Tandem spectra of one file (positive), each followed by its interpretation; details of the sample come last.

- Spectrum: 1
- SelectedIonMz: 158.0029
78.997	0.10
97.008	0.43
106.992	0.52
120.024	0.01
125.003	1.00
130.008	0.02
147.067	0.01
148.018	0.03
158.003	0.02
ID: Not annotated. It comes off at 3.8 min.

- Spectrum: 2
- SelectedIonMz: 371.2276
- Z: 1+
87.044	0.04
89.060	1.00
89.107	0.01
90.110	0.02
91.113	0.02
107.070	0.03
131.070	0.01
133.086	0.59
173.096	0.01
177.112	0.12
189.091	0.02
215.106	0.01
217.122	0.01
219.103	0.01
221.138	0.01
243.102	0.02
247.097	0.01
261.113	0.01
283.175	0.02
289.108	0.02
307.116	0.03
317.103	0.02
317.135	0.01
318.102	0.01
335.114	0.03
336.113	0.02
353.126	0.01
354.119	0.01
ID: Octaethylene glycol, OCCOCCOCCOCCOCCOCCOCCOCCO; C16H34O9, [M+H]+. No standard was run. Class: Organooxygen compounds. (p = 0.90). It comes off at 3.6 min.
Assigned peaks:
  177.112 C8H17O4+ from *CCOCCOCCOCCO
  133.086 C6H13O3+ from *CCOCCOCCO
  89.060 C4H9O2+ from *CCOCCO
  87.044 C4H7O2+
Candidates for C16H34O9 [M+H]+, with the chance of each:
  Octaethylene glycol, OCCOCCOCCOCCOCCOCCOCCOCCO: 0.90
  none of these: 0.10

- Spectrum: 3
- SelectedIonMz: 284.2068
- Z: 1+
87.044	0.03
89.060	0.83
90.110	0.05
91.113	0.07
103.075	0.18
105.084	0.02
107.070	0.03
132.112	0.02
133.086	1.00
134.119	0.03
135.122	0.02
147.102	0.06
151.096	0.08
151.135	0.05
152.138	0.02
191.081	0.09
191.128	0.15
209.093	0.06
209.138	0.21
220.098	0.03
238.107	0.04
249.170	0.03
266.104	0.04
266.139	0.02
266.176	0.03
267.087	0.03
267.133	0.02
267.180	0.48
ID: C12H30NO6+; most likely C12H26O6 as [M+NH4]+. No structure assigned. Class: Organooxygen compounds. (p = 0.93). It comes off at 3.6 min.
Assigned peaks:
  267.180 C12H27O6+
  209.138 C9H21O5+
  191.128 C9H19O4+
  151.096 C6H15O4+
  147.102 C7H15O3+
  133.086 C6H13O3+
  103.075 C5H11O2+
  89.060 C4H9O2+
Candidates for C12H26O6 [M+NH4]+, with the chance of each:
  CC(CO)OCC(C)OCCOCCOCCO (in silico): 0.05
  CC(O)COC(C)COCCOCCOCCO (in silico): 0.05
  COCCOCCOCCOCCOC(C)CO: 0.03
  none of these: 0.87

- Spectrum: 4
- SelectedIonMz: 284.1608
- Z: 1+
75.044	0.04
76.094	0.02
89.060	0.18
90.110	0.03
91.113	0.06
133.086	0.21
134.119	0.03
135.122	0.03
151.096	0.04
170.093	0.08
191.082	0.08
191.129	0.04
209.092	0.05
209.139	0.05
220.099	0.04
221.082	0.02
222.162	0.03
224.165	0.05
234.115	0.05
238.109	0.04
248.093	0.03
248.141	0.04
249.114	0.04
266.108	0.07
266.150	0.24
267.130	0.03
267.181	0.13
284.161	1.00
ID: Ion formula C13H22N3O4+; adduct and structure open. (p = 0.91). It comes off at 3.6 min.
Assigned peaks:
  284.161 C13H22N3O4+ precursor
  266.150 C13H20N3O3+
  209.092 C10H13N2O3+
  191.129 C9H19O4+
  191.082 C10H11N2O2+
  170.093 C7H12N3O2+
  151.096 C6H15O4+
  133.086 C6H13O3+
  89.060 C4H9O2+
  75.044 C3H7O2+

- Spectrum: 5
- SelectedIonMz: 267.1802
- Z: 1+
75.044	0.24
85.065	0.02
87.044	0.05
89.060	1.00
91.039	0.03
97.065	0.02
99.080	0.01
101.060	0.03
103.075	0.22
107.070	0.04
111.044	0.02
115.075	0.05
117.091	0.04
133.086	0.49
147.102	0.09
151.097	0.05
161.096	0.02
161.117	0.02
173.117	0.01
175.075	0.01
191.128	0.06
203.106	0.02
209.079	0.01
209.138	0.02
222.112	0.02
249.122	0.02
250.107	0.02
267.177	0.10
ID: Ion formula C12H27O6+; adduct and structure open. (p = 1.00) Co-elutes with scan 3, which gives this ion as a fragment: possibly formed in the source. It comes off at 3.7 min.
Assigned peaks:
  191.128 C9H19O4+
  151.097 C6H15O4+
  147.102 C7H15O3+
  133.086 C6H13O3+
  115.075 C6H11O2+
  103.075 C5H11O2+
  89.060 C4H9O2+
  87.044 C4H7O2+
  75.044 C3H7O2+

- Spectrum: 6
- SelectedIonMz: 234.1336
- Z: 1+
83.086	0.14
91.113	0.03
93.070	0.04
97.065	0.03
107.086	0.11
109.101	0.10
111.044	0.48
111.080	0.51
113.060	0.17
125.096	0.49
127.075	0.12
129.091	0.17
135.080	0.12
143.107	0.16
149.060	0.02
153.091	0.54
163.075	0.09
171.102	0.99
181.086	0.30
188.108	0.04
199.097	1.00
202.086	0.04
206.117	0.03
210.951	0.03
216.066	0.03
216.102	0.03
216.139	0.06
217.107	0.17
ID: Ion formula C10H20NO5+; adduct and structure open. (p = 1.00). It comes off at 3.7 min.
Assigned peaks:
  217.107 C10H17O5+
  199.097 C10H15O4+
  181.086 C10H13O3+
  171.102 C9H15O3+
  163.075 C10H11O2+
  153.091 C9H13O2+
  143.107 C8H15O2+
  135.080 C9H11O+
  129.091 C7H13O2+
  127.075 C7H11O2+
  125.096 C8H13O+
  113.060 C6H9O2+
  111.080 C7H11O+
  111.044 C6H7O2+
  109.101 C8H13+
  107.086 C8H11+
  83.086 C6H11+

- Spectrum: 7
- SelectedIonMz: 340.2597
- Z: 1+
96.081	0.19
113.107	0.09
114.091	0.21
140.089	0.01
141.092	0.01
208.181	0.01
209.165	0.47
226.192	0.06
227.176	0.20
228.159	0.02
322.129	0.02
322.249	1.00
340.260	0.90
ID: Ion formula C18H34N3O3+; adduct and structure open. Class: Lactams. (p = 0.99). It comes off at 3.8 min.
Assigned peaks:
  340.260 C18H34N3O3+ precursor
  322.249 C18H32N3O2+
  227.176 C12H23N2O2+
  226.192 C12H24N3O+
  209.165 C12H21N2O+
  114.091 C6H12NO+
  113.107 C6H13N2+
  96.081 C6H10N+

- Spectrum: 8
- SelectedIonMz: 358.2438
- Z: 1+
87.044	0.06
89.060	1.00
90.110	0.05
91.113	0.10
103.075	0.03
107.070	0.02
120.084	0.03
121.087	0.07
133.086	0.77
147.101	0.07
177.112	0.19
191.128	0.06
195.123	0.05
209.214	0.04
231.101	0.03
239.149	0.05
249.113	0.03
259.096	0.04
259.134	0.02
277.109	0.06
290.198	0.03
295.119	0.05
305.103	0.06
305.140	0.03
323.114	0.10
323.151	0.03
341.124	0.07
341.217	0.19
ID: C15H36NO8+; most likely C15H32O8 as [M+NH4]+. No structure assigned. Class: Organooxygen compounds. (p = 0.97). It comes off at 3.8 min.
Assigned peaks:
  341.217 C15H33O8+
  239.149 C10H23O6+
  195.123 C8H19O5+
  191.128 C9H19O4+
  177.112 C8H17O4+
  147.101 C7H15O3+
  133.086 C6H13O3+
  89.060 C4H9O2+
  87.044 C4H7O2+
Candidates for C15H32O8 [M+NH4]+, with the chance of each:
  COCCOCCOCCOCCOCCOCCOCCO: 0.08
  OCCCOCCOCCOCCOCCOCCOCCO: 0.05
  none of these: 0.87

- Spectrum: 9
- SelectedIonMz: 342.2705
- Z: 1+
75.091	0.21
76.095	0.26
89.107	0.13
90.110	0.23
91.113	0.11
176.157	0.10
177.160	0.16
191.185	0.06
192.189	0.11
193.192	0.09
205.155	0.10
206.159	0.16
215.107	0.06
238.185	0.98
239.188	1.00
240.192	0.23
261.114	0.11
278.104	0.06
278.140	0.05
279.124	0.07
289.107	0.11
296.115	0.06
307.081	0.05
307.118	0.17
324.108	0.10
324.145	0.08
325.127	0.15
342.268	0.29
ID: No confident match or formula. It comes off at 3.5 min.

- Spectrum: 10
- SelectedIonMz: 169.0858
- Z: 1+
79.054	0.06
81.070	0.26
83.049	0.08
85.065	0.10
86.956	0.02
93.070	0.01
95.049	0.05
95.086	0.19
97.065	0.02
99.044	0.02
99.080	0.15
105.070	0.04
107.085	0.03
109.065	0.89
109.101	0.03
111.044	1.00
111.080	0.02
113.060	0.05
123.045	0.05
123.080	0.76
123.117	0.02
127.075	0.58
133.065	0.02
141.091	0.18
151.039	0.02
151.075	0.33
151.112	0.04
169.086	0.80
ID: Ion formula C9H13O3+; adduct and structure open. (p = 1.00). It comes off at 3.6 min.
Assigned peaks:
  169.086 C9H13O3+ precursor
  151.075 C9H11O2+
  141.091 C8H13O2+
  127.075 C7H11O2+
  123.080 C8H11O+
  123.045 C7H7O2+
  113.060 C6H9O2+
  111.044 C6H7O2+
  109.065 C7H9O+
  99.080 C6H11O+
  95.086 C7H11+
  95.049 C6H7O+
  85.065 C5H9O+
  83.049 C5H7O+
  81.070 C6H9+
  79.054 C6H7+

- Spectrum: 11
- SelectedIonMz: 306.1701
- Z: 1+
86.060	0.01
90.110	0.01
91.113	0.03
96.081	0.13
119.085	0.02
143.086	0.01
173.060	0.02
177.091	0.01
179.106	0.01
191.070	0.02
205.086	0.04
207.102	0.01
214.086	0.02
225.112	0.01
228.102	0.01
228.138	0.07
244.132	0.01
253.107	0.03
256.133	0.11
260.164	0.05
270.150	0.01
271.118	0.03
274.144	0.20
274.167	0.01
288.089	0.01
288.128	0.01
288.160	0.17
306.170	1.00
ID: C17H24NO4+; most likely C17H23NO4 as [M+H]+. No structure assigned. (p = 0.88). It comes off at 3.7 min.
Assigned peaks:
  306.170 C17H24NO4+ precursor
  288.160 C17H22NO3+
  274.144 C16H20NO3+
  260.164 C16H22NO2+
  256.133 C16H18NO2+
  244.132 C15H18NO2+
  228.138 C15H18NO+
  228.102 C14H14NO2+
  225.112 C12H17O4+
  207.102 C12H15O3+
  205.086 C12H13O3+
  191.070 C11H11O3+
  179.106 C11H15O2+
  177.091 C11H13O2+
  173.060 C11H9O2+
  143.086 C11H11+
  119.085 C9H11+
  96.081 C6H10N+
  86.060 C4H8NO+

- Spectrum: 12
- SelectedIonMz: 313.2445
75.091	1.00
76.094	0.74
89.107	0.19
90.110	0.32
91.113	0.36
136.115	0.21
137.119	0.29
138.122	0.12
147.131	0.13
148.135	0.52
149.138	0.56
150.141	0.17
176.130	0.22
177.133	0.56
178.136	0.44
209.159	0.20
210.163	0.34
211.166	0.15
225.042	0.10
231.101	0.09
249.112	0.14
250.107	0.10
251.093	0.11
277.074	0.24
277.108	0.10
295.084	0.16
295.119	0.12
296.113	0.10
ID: Unknown. It comes off at 3.5 min.

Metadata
Source given for the study: environmental samples
Instrument: Q Exactive
Run details: material: seawater dissolved organic matter extract; extract: PPL solid-phase extraction, methanol eluate; setting: dark incubation experiment; time: initial
Data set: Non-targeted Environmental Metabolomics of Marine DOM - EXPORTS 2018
